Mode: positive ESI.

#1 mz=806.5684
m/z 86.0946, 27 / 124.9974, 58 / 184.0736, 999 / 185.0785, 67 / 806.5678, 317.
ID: Lipid: PC 38:6 (C46H80NO8P, [M+H]+). Elutes at 7.8 min.

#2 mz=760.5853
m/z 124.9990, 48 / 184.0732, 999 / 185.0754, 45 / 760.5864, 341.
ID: Assigned ions: 184.0732 C5H15NO4P+, 124.9990 C2H6O4P+. Fragments are those of a phosphatidylcholine. Mass fits PC 34:1, C42H82NO8P, as [M+H]+. Elutes at 7.8 min.

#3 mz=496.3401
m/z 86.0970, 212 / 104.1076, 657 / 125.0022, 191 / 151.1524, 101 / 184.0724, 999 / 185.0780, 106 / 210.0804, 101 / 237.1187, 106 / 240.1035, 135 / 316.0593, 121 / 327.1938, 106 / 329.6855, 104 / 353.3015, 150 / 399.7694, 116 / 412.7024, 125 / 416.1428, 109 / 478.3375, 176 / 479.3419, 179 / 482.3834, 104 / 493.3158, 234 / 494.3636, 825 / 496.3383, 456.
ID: Peaks explained: 184.0724 C5H15NO4P+, 104.1076 C5H14NO+. Lipid: LPC 16:0 (C24H50NO7P, [M+H]+). Branching and the place of the chain on the backbone are not determined. Elutes at 7.9 min.

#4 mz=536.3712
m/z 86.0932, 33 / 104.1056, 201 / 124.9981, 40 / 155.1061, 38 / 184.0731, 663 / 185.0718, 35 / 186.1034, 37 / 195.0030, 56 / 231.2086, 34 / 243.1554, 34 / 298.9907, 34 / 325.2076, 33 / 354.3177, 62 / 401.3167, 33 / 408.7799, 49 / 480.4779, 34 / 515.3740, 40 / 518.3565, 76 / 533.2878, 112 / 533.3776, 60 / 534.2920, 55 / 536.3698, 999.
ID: Peaks explained: 401.3167 C23H46O3P+, 184.0731 C5H15NO4P+, 155.1061 C9H15O2+. Level 3: LPC 19:1 | C27H54NO7P | [M+H]+. Double-bond position and branching are not determined. Elutes at 8.0 min.

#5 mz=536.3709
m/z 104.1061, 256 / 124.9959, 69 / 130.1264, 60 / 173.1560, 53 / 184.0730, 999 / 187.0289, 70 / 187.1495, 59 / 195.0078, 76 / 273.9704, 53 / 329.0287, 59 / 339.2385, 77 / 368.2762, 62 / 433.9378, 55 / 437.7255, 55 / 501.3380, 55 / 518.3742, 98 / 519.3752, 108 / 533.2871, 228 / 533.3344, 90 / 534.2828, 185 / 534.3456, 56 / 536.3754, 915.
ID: Fragment formulas: 184.0730 C5H15NO4P+, 104.1061 C5H14NO+. LPC 19:1, C27H54NO7P, [M+H]+; lysophosphatidylcholine by its class-specific fragments. The chain is known only by its carbons and double bonds. Elutes at 8.0 min.

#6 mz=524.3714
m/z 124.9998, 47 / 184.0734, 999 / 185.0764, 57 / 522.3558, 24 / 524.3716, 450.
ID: Fragments: 184.0734 C5H15NO4P+, 124.9998 C2H6O4P+. Ion formula C26H55NO7P+; adduct and structure open. Likely class: Glycerophospholipids. Elutes at 8.0 min.

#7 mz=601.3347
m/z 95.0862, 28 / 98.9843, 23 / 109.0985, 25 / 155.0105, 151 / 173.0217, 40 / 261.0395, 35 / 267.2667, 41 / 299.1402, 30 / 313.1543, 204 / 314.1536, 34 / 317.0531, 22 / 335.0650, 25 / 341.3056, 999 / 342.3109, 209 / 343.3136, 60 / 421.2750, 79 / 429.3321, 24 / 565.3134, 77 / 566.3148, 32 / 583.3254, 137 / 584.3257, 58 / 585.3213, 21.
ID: Assigned ions: 565.3134 C27H50O10P+, 341.3056 C21H41O3+, 155.0105 C3H8O5P+. [M+H]+ of LPI 18:0, C27H53O12P. Elutes at 8.1 min.

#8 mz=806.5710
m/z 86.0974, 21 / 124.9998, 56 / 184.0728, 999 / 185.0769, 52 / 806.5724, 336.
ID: Level 3: PC 38:6 | C46H80NO8P | [M+H]+. Only the total of carbons and double bonds is known. Elutes at 8.3 min.

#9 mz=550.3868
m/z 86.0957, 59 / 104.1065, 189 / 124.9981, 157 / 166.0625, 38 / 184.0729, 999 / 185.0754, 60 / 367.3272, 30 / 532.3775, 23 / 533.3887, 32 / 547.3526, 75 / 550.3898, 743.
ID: Fragment formulas: 184.0729 C5H15NO4P+, 104.1065 C5H14NO+, 86.0957 C5H12N+. LPC 20:1, C28H56NO7P, [M+H]+; lysophosphatidylcholine by its class-specific fragments. Elutes at 8.4 min.

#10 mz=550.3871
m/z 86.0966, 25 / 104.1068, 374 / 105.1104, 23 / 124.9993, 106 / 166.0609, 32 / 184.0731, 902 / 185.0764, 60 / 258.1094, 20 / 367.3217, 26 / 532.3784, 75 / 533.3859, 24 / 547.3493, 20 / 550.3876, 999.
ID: Main product ions: 184.0731 C5H15NO4P+, 104.1068 C5H14NO+. Lipid: LPC 20:1 (C28H56NO7P, [M+H]+). Double-bond position and branching are not determined. Elutes at 8.4 min.

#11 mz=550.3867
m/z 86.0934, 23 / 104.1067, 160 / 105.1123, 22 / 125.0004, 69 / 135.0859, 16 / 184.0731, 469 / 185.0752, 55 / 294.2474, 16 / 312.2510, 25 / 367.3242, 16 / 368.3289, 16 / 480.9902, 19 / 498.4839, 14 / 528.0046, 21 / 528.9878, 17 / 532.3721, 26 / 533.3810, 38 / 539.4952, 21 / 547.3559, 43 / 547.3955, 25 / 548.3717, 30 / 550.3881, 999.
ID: Fragment formulas: 184.0731 C5H15NO4P+, 125.0004 C2H6O4P+, 104.1067 C5H14NO+. Lipid: LPC 20:1 (C28H56NO7P, [M+H]+). Double-bond position and branching are not determined. Elutes at 8.4 min.

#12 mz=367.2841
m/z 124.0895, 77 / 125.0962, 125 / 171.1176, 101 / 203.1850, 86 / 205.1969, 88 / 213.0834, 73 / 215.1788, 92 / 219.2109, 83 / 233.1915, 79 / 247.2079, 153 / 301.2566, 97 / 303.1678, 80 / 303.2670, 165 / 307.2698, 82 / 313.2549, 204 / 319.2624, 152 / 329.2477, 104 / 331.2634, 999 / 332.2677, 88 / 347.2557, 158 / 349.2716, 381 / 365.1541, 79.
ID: Assigned ions: 331.2634 C22H35O2+, 319.2624 C21H35O2+, 303.2670 C21H35O+. Ion formula C22H39O4+; adduct and structure open. Elutes at 8.4 min.

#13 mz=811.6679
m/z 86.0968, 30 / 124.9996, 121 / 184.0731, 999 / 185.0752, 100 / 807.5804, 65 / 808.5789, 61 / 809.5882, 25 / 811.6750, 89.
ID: Fragments: 184.0731 C5H15NO4P+, 124.9996 C2H6O4P+. [M+H]+ of SM 42:3;O2, C47H91N2O6P (rule-based lipid annotation). Only the total of carbons and double bonds is known. Elutes at 8.6 min.

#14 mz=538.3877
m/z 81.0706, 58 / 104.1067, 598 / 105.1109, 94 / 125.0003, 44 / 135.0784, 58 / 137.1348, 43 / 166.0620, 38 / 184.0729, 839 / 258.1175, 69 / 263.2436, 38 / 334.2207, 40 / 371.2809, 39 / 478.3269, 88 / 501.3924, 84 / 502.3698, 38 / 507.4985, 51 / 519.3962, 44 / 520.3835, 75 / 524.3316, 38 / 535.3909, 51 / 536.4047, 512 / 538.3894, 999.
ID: Peaks explained: 184.0729 C5H15NO4P+, 166.0620 C5H13NO3P+, 125.0003 C2H6O4P+, 104.1067 C5H14NO+, 81.0706 C6H9+. LPC 19:0, C27H56NO7P, [M+H]+; lysophosphatidylcholine by its class-specific fragments. Elutes at 8.7 min.

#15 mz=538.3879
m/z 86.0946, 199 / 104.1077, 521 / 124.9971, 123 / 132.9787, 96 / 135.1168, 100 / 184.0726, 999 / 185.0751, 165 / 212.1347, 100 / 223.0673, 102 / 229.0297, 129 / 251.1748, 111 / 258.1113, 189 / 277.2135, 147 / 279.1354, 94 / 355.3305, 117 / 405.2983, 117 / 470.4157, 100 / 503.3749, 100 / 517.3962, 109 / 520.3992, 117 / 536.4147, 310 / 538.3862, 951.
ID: Fragment formulas: 405.2983 C25H41O4+, 184.0726 C5H15NO4P+, 135.1168 C10H15+, 104.1077 C5H14NO+. Fragments are those of a lysophosphatidylcholine. Mass fits LPC 19:0, C27H56NO7P, as [M+H]+. Elutes at 8.7 min.

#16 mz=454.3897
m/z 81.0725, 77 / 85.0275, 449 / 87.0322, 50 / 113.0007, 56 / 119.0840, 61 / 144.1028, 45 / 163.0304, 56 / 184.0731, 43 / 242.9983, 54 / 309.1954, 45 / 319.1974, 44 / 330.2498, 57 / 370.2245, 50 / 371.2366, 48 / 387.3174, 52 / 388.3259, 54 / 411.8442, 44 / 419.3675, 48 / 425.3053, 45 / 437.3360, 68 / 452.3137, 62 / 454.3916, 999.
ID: CAR 20:1, C27H51NO4, [M+H]+; acylcarnitine by its class-specific fragments. Elutes at 8.8 min.

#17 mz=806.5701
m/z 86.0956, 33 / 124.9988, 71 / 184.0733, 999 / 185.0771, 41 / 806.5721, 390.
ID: Fragments: 184.0733 C5H15NO4P+, 124.9988 C2H6O4P+. PC 38:6, C46H80NO8P, [M+H]+; phosphatidylcholine by its class-specific fragments. Sum composition; the individual chains are not resolved. Elutes at 8.8 min.

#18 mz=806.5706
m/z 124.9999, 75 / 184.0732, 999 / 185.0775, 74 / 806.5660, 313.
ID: Fragment formulas: 184.0732 C5H15NO4P+, 124.9999 C2H6O4P+. phosphatidylcholine; PC 38:6; C46H80NO8P; [M+H]+. Sum composition; the individual chains are not resolved. Elutes at 8.9 min.

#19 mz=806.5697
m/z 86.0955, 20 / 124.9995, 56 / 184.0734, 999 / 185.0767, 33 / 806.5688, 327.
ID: Fragments: 184.0734 C5H15NO4P+, 124.9995 C2H6O4P+. Level 3: PC 38:6 | C46H80NO8P | [M+H]+. Elutes at 8.9 min.

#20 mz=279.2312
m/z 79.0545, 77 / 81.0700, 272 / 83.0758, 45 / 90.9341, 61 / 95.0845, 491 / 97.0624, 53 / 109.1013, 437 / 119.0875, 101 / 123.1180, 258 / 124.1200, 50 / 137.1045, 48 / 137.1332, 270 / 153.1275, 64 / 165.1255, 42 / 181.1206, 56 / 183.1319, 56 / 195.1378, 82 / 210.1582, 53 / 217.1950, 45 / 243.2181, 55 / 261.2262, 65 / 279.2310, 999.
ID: Fragments: 195.1378 C12H19O2+, 137.1332 C10H17+, 109.1013 C8H13+, 95.0845 C7H11+, 81.0700 C6H9+, 79.0545 C6H7+. Ion formula C18H31O2+; adduct and structure open. Elutes at 9.0 min.

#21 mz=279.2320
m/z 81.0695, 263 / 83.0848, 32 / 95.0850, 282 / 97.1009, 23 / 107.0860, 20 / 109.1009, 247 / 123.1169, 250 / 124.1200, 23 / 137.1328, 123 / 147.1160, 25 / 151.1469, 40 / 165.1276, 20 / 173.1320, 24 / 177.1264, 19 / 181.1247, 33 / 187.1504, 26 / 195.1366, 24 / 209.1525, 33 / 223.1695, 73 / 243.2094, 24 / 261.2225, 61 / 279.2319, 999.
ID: Fragments: 123.1169 C9H15+, 109.1009 C8H13+, 95.0850 C7H11+, 81.0695 C6H9+. Ion formula C18H31O2+; adduct and structure open. Likely class: Fatty Acyls. Elutes at 9.0 min.

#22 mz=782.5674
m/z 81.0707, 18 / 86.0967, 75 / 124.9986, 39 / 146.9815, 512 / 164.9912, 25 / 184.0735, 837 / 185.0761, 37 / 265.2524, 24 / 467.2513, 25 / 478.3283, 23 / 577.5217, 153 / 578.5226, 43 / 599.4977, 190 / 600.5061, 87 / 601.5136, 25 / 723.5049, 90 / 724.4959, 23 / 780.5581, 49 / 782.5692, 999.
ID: Fragments: 146.9815 C2H5NaO4P+, 86.0967 C5H12N+. Ion formula C42H82NNaO8P+; adduct and structure open. Likely class: Glycerophospholipids. Elutes at 9.0 min.

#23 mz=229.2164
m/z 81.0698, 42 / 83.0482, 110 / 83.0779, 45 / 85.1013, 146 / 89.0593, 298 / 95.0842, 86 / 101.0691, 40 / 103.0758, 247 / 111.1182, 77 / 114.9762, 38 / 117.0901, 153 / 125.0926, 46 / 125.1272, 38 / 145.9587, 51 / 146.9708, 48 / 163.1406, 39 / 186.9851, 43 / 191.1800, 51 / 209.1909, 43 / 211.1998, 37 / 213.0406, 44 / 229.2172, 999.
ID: Assigned ions: 117.0901 C6H13O2+, 103.0758 C5H11O2+. Ion C14H29O2+, likely [M+H]+ of C14H28O2; structure open. Likely class: Fatty Acyls. Elutes at 9.0 min.
Structure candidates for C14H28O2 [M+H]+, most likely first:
- Ethyl dodecanoate, CCCCCCCCCCCC(=O)OCC, p=34%
- Dodecyl acetate, CCCCCCCCCCCCOC(C)=O, p=9%
- Myristic acid, CCCCCCCCCCCCCC(=O)O, p=7%
- something else, p=50%

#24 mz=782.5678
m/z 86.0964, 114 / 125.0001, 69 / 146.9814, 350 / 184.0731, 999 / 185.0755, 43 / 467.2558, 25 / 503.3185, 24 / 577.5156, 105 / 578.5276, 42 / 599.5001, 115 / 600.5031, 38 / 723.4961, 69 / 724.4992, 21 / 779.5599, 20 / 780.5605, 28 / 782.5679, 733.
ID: Fragments: 599.5001 C37H68NaO4+, 146.9814 C2H5NaO4P+. Ion formula C42H82NNaO8P+; adduct and structure open. Likely class: Glycerophospholipids. Elutes at 9.0 min.

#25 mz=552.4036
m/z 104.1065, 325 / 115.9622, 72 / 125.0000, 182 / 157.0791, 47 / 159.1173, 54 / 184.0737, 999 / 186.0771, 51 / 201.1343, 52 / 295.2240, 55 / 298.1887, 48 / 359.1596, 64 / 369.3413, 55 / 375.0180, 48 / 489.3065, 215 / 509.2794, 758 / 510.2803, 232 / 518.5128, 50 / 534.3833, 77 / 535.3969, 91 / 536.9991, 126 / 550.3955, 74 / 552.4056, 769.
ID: Assigned ions: 184.0737 C5H15NO4P+, 159.1173 C12H15+, 125.0000 C2H6O4P+, 104.1065 C5H14NO+. [M+H]+ of LPC 20:0, C28H58NO7P (rule-based lipid annotation). Elutes at 9.1 min.

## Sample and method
Species: Homo sapiens
Acquired on: maXis 4G
Preparation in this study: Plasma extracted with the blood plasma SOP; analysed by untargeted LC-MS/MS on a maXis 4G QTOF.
Material: blood plasma
Clinical group: liver cirrhosis
Data set: Nobel twin study blood plasma
Tags: blood, serum, twins, NAFLD, Cirrhosis
MassIVE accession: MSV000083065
